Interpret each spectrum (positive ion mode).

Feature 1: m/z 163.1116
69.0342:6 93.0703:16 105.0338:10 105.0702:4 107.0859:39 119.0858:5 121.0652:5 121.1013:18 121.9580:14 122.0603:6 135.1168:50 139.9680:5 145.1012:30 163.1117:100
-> Composition C11H15O+; not identified further. RT 456 s.
Peaks:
69.0342 C4H5O+ (loss of C7H10)
93.0703 C7H9+ (loss of C4H6O)
105.0338 C7H5O+ (loss of C4H10)
105.0702 C8H9+ (loss of C3H6O)
107.0859 C8H11+ (loss of C3H4O)
119.0858 C9H11+ (loss of C2H4O)
121.0652 C8H9O+ (loss of C3H6)
121.1013 C9H13+ (loss of C2H2O)
135.1168 C10H15+ (loss of CO)
145.1012 C11H13+ (loss of H2O)
163.1117 precursor

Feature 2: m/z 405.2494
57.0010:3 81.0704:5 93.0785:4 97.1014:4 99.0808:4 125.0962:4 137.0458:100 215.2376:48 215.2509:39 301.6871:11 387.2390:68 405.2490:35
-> Likely formula C21H32N4O4 ([M+H]+, ion C21H33N4O4+). RT 460 s.
Peaks:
81.0704 C6H9+
97.1014 C7H13+
125.0962 C8H13O+
137.0458 C5H5N4O+
387.2390 C21H31N4O3+ (loss of H2O)
405.2490 precursor
Structure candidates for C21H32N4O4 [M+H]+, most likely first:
O=C(O)CCCCCCCCCCCCCCC(=O)n1cnc2c(=O)[nH]cnc21 (in silico): 0.07
CCCCCCC(C(=O)CCCCCCCC(=O)O)n1cnc2c(=O)[nH]cnc21 (in silico): 0.03
none of these: 0.90

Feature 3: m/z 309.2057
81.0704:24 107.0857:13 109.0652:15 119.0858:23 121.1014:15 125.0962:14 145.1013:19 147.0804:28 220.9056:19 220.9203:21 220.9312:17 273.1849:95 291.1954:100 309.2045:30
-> Composition C18H29O4+; not identified further. RT 460 s.
Peaks:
81.0704 C6H9+
107.0857 C8H11+
109.0652 C7H9O+
119.0858 C9H11+
121.1014 C9H13+
125.0962 C8H13O+
145.1013 C11H13+
147.0804 C10H11O+
273.1849 C18H25O2+ (loss of 2 H2O)
291.1954 C18H27O3+ (loss of H2O)
309.2045 precursor

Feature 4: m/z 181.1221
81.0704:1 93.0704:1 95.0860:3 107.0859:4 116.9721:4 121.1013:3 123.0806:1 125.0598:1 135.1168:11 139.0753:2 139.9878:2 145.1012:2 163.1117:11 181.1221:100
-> Dihydroactinidiolide, C11H16O2, [M+H]+, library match (level 2). SMILES CC1(C)CCCC2(C)OC(=O)C=C12. RT 462 s.
Peaks:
81.0704 C6H9+
93.0704 C7H9+ (loss of C4H8O2)
95.0860 C7H11+ (loss of C4H6O2)
107.0859 C8H11+ (loss of C3H6O2)
121.1013 C9H13+ (loss of C2H4O2)
123.0806 C8H11O+ (loss of C3H6O)
125.0598 C7H9O2+ (loss of C4H8)
135.1168 C10H15+ (loss of CH2O2)
139.0753 C8H11O2+ (loss of C3H6)
145.1012 C11H13+ (loss of 2 H2O)
163.1117 C11H15O+ (loss of H2O)
181.1221 precursor

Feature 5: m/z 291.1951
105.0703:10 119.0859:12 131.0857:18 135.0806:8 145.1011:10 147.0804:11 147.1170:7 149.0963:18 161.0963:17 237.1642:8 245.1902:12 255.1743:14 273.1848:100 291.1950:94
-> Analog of 14 alpha-hydroxytestosterone (CC12CCC(=O)C=C1CCC1C2CCC2(C)C(O)CCC12O); mass difference -14.0157, -CH2. Formula C18H26O3, [M+H]+. The link is tentative. RT 467 s.
Peaks:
105.0703 C8H9+
119.0859 C9H11+
131.0857 C10H11+
145.1011 C11H13+
147.0804 C10H11O+
147.1170 C11H15+
149.0963 C10H13O+
161.0963 C11H13O+
237.1642 C18H21+ (loss of 3 H2O)
255.1743 C18H23O+ (loss of 2 H2O)
273.1848 C18H25O2+ (loss of H2O)
291.1950 precursor

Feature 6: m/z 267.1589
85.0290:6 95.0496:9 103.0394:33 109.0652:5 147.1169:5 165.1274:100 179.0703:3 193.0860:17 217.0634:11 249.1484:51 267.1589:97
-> Composition C15H23O4+; not identified further. RT 475 s.
Peaks:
85.0290 C4H5O2+
95.0496 C6H7O+
103.0394 C4H7O3+
109.0652 C7H9O+
147.1169 C11H15+
165.1274 C11H17O+
193.0860 C11H13O3+ (loss of C4H10O)
249.1484 C15H21O3+ (loss of H2O)
267.1589 precursor

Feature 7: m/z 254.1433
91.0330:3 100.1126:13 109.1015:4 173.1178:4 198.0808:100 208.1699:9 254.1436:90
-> C11H19N5S, seen as [M+H]+; assigned to Irgarol, CSc1nc(NC2CC2)nc(NC(C)(C)C)n1. Class: Triazines. RT 477 s.
Peaks:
100.1126 C6H14N+
198.0808 C7H12N5S+ (loss of C4H8)
254.1436 precursor
Structure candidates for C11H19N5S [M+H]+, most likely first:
Irgarol, CSc1nc(NC2CC2)nc(NC(C)(C)C)n1: 0.92
none of these: 0.08

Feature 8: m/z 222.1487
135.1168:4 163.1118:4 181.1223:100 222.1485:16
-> Best ion formula, uncertain: C13H20NO2+. RT 482 s.
Peaks:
181.1223 C11H17O2+ (loss of C2H3N)
222.1485 precursor

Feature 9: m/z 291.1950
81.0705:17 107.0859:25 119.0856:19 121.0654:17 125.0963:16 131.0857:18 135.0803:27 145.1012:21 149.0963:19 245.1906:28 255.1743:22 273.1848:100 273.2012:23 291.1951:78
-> Composition C18H27O3+; not identified further. RT 483 s.
Peaks:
81.0705 C6H9+
107.0859 C8H11+
119.0856 C9H11+
121.0654 C8H9O+
125.0963 C8H13O+
131.0857 C10H11+
135.0803 C9H11O+
145.1012 C11H13+
149.0963 C10H13O+
245.1906 C17H25O+ (loss of CH2O2)
255.1743 C18H23O+ (loss of 2 H2O)
273.1848 C18H25O2+ (loss of H2O)
291.1951 precursor

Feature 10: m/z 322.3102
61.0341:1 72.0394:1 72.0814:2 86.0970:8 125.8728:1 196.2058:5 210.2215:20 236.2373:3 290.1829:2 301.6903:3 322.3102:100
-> Best ion formula, uncertain: C21H40NO+. RT 495 s.
Peaks:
72.0814 C4H10N+
86.0970 C5H12N+
196.2058 C13H26N+
210.2215 C14H28N+
236.2373 C16H30N+ (loss of C5H10O)
322.3102 precursor

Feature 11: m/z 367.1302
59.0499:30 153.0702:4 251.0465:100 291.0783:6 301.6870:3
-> Likely formula C18H23O6P ([M+H]+, ion C18H24O6P+). Class: Organic phosphoric acids and derivatives. RT 499 s.
Peaks:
59.0499 C3H7O+
153.0702 C12H9+
251.0465 C12H12O4P+
291.0783 C15H16O4P+ (loss of C3H8O2)

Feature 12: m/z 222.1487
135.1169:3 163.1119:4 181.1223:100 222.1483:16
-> Best ion formula, uncertain: C13H20NO2+. RT 499 s.
Peaks:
181.1223 C11H17O2+ (loss of C2H3N)
222.1483 precursor

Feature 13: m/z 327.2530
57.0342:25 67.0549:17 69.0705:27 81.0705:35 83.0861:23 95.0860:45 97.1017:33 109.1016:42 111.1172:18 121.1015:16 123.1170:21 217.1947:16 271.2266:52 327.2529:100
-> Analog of MG 18:1; mass difference -30.0470, -C2H6. Formula C19H34O4, [M+H]+. The scaffold is a hypothesis. RT 511 s.
Peaks:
57.0342 C3H5O+
67.0549 C5H7+
69.0705 C5H9+
81.0705 C6H9+
83.0861 C6H11+
95.0860 C7H11+
97.1017 C7H13+
109.1016 C8H13+
111.1172 C8H15+
121.1015 C9H13+
123.1170 C9H15+
217.1947 C16H25+
327.2529 precursor

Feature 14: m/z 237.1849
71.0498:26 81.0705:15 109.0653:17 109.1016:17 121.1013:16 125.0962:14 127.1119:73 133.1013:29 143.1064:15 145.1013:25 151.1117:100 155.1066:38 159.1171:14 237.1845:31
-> Composition C15H25O2+; not identified further. RT 512 s.
Peaks:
71.0498 C4H7O+
81.0705 C6H9+
109.0653 C7H9O+
109.1016 C8H13+
121.1013 C9H13+
125.0962 C8H13O+
127.1119 C8H15O+
133.1013 C10H13+
143.1064 C8H15O2+ (loss of C7H10)
151.1117 C10H15O+ (loss of C5H10O)
155.1066 C9H15O2+ (loss of C6H10)
159.1171 C12H15+ (loss of C3H10O2)
237.1845 precursor

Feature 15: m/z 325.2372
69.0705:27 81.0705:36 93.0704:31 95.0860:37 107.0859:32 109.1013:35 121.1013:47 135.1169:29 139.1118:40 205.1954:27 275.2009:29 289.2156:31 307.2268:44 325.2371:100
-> Best ion formula, uncertain: C19H33O4+. This ion alone may not settle the call. RT 514 s.
Peaks:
69.0705 C5H9+
81.0705 C6H9+
93.0704 C7H9+
95.0860 C7H11+
107.0859 C8H11+
109.1013 C8H13+
121.1013 C9H13+
135.1169 C10H15+
139.1118 C9H15O+
205.1954 C15H25+
275.2009 C18H27O2+ (loss of CH6O2)
307.2268 C19H31O3+ (loss of H2O)
325.2371 precursor

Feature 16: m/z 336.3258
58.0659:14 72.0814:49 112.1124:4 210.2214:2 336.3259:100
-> Composition C22H42NO+; not identified further. RT 515 s.
Peaks:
58.0659 C3H8N+
72.0814 C4H10N+
112.1124 C7H14N+
336.3259 precursor

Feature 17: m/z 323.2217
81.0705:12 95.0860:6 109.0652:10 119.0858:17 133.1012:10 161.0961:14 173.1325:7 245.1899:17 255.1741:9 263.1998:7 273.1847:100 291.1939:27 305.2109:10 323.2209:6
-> Composition C19H31O4+; not identified further. RT 518 s.
Peaks:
81.0705 C6H9+
95.0860 C7H11+
109.0652 C7H9O+
119.0858 C9H11+
133.1012 C10H13+
161.0961 C11H13O+
173.1325 C13H17+
245.1899 C17H25O+ (loss of C2H6O3)
255.1741 C18H23O+ (loss of CH8O3)
273.1847 C18H25O2+ (loss of CH6O2)
305.2109 C19H29O3+ (loss of H2O)
323.2209 precursor

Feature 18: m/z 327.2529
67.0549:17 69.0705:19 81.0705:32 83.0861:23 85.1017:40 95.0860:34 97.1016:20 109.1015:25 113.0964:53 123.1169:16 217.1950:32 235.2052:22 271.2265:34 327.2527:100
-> Composition C19H35O4+; not identified further. RT 523 s.
Peaks:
67.0549 C5H7+
69.0705 C5H9+
81.0705 C6H9+
83.0861 C6H11+
85.1017 C6H13+
95.0860 C7H11+
97.1016 C7H13+
109.1015 C8H13+
113.0964 C7H13O+
123.1169 C9H15+
217.1950 C16H25+
235.2052 C16H27O+ (loss of C3H8O3)
271.2265 C16H31O3+ (loss of C3H4O)
327.2527 precursor

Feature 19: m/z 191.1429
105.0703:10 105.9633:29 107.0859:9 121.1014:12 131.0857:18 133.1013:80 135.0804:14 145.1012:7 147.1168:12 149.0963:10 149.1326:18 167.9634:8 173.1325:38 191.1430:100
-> Composition C13H19O+; not identified further. RT 530 s.
Peaks:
105.0703 C8H9+ (loss of C5H10O)
107.0859 C8H11+ (loss of C5H8O)
121.1014 C9H13+ (loss of C4H6O)
131.0857 C10H11+ (loss of C3H8O)
133.1013 C10H13+ (loss of C3H6O)
135.0804 C9H11O+ (loss of C4H8)
145.1012 C11H13+ (loss of C2H6O)
147.1168 C11H15+ (loss of C2H4O)
149.0963 C10H13O+ (loss of C3H6)
149.1326 C11H17+ (loss of C2H2O)
173.1325 C13H17+ (loss of H2O)
191.1430 precursor

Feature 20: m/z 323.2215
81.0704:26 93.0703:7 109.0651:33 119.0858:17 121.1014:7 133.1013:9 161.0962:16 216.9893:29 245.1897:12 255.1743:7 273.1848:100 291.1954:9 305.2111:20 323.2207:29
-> Composition C19H31O4+; not identified further. RT 532 s.
Peaks:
81.0704 C6H9+
93.0703 C7H9+
109.0651 C7H9O+
119.0858 C9H11+
121.1014 C9H13+
133.1013 C10H13+
161.0962 C11H13O+
245.1897 C17H25O+ (loss of C2H6O3)
255.1743 C18H23O+ (loss of CH8O3)
273.1848 C18H25O2+ (loss of CH6O2)
291.1954 C18H27O3+ (loss of CH4O)
305.2111 C19H29O3+ (loss of H2O)
323.2207 precursor

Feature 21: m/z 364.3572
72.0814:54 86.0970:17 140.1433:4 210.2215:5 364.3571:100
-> Composition C24H46NO+; not identified further. RT 538 s.
Peaks:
72.0814 C4H10N+
86.0970 C5H12N+
140.1433 C9H18N+
210.2215 C14H28N+
364.3571 precursor
Structure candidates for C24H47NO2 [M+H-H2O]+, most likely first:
3-methyl-2-[[(Z)-octadec-9-enyl]amino]pentanoic acid, CCCCCCCCC=CCCCCCCCCNC(C(=O)O)C(C)CC: 0.08
4-methyl-2-[[(Z)-octadec-9-enyl]amino]pentanoic acid, CCCCCCCCC=CCCCCCCCCNC(CC(C)C)C(=O)O: 0.05
none of these: 0.87

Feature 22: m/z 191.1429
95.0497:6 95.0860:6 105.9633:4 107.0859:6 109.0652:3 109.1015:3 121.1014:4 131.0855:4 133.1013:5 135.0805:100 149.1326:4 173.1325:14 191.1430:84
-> Composition C13H19O+; not identified further. RT 538 s.
Peaks:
95.0497 C6H7O+ (loss of C7H12)
95.0860 C7H11+ (loss of C6H8O)
107.0859 C8H11+ (loss of C5H8O)
121.1014 C9H13+ (loss of C4H6O)
131.0855 C10H11+ (loss of C3H8O)
133.1013 C10H13+ (loss of C3H6O)
135.0805 C9H11O+ (loss of C4H8)
149.1326 C11H17+ (loss of C2H2O)
173.1325 C13H17+ (loss of H2O)
191.1430 precursor
Structure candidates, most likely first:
4-(2,6,6-trimethylcyclohex-2-en-1-ylidene)but-3-en-2-one, CC(=O)C=C=C1C(C)=CCCC1(C)C as [M+H]+: 0.13
hydroxy-beta-ionone, CC(=O)C=CC1=C(C)CC(O)CC1(C)C as [M+H-H2O]+: 0.06
none of these: 0.81

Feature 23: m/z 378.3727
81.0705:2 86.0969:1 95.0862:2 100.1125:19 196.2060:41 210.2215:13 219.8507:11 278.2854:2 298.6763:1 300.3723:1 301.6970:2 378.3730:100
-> Composition C25H48NO+; not identified further. RT 538 s.
Peaks:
81.0705 C6H9+
95.0862 C7H11+
100.1125 C6H14N+
196.2060 C13H26N+
210.2215 C14H28N+
378.3730 precursor

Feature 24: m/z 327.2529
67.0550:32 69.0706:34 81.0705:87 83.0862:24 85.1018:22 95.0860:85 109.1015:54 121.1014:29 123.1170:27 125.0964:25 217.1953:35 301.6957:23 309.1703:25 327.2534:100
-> Composition C19H35O4+; not identified further. RT 541 s.
Peaks:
67.0550 C5H7+
69.0706 C5H9+
81.0705 C6H9+
83.0862 C6H11+
85.1018 C6H13+
95.0860 C7H11+
109.1015 C8H13+
121.1014 C9H13+
123.1170 C9H15+
125.0964 C8H13O+
217.1953 C16H25+
327.2534 precursor

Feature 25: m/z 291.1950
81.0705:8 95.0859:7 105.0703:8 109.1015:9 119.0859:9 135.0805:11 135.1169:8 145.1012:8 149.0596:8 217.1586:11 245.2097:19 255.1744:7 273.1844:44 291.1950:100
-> Composition C18H27O3+; not identified further. RT 542 s.
Peaks:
81.0705 C6H9+
95.0859 C7H11+
105.0703 C8H9+
109.1015 C8H13+
119.0859 C9H11+
135.0805 C9H11O+
135.1169 C10H15+
145.1012 C11H13+
149.0596 C9H9O2+
217.1586 C15H21O+ (loss of C3H6O2)
255.1744 C18H23O+ (loss of 2 H2O)
273.1844 C18H25O2+ (loss of H2O)
291.1950 precursor

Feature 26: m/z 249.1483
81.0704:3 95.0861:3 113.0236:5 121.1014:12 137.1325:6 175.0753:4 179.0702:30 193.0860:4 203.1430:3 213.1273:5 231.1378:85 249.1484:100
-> Likely formula C15H20O3 ([M+H]+, ion C15H21O3+). RT 552 s.
Peaks:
113.0236 C5H5O3+
121.1014 C9H13+
137.1325 C10H17+
175.0753 C11H11O2+ (loss of C4H10O)
179.0702 C10H11O3+ (loss of C5H10)
193.0860 C11H13O3+ (loss of C4H8)
213.1273 C15H17O+ (loss of 2 H2O)
231.1378 C15H19O2+ (loss of H2O)
249.1484 precursor

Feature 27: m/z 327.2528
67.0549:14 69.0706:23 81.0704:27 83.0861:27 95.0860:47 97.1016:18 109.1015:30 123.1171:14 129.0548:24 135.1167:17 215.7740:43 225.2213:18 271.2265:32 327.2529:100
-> Composition C19H35O4+; not identified further. RT 564 s.
Peaks:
67.0549 C5H7+
69.0706 C5H9+
81.0704 C6H9+
83.0861 C6H11+
95.0860 C7H11+
97.1016 C7H13+
109.1015 C8H13+
123.1171 C9H15+
129.0548 C6H9O3+
135.1167 C10H15+
225.2213 C15H29O+
271.2265 C16H31O3+ (loss of C3H4O)
327.2529 precursor

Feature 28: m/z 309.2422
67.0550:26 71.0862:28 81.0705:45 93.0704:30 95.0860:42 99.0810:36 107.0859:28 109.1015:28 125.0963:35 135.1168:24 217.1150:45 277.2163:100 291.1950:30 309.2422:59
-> Composition C19H33O3+; not identified further. Class: Fatty Acyls. RT 567 s.
Peaks:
67.0550 C5H7+
71.0862 C5H11+
81.0705 C6H9+
93.0704 C7H9+
95.0860 C7H11+
99.0810 C6H11O+
107.0859 C8H11+
109.1015 C8H13+
125.0963 C8H13O+
135.1168 C10H15+
277.2163 C18H29O2+ (loss of CH4O)
309.2422 precursor

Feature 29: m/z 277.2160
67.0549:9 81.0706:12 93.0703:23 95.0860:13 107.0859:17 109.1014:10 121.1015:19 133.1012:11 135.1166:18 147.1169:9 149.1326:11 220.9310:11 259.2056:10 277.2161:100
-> Composition C18H29O2+; not identified further. Co-elutes with scan 28, which gives this ion as a fragment: possibly formed in the source. RT 568 s.
Peaks:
67.0549 C5H7+
81.0706 C6H9+
93.0703 C7H9+
95.0860 C7H11+
107.0859 C8H11+
109.1014 C8H13+
121.1015 C9H13+
133.1012 C10H13+
135.1166 C10H15+
147.1169 C11H15+
149.1326 C11H17+
259.2056 C18H27O+ (loss of H2O)
277.2161 precursor

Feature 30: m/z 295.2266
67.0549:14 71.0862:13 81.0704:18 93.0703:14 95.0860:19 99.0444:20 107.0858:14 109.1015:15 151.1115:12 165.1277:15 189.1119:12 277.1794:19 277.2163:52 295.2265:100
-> Composition C18H31O3+; not identified further. RT 568 s.
Peaks:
67.0549 C5H7+
71.0862 C5H11+
81.0704 C6H9+
93.0703 C7H9+
95.0860 C7H11+
99.0444 C5H7O2+
107.0858 C8H11+
109.1015 C8H13+
151.1115 C10H15O+
165.1277 C11H17O+
277.2163 C18H29O2+ (loss of H2O)
295.2265 precursor

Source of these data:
Study organism: Synechococcus and Environmental
MS platform: Q-Exactive HF
Preparation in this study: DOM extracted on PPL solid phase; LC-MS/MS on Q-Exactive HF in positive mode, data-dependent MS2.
Method: Q-Exactive HF, positive mode, MS2
Data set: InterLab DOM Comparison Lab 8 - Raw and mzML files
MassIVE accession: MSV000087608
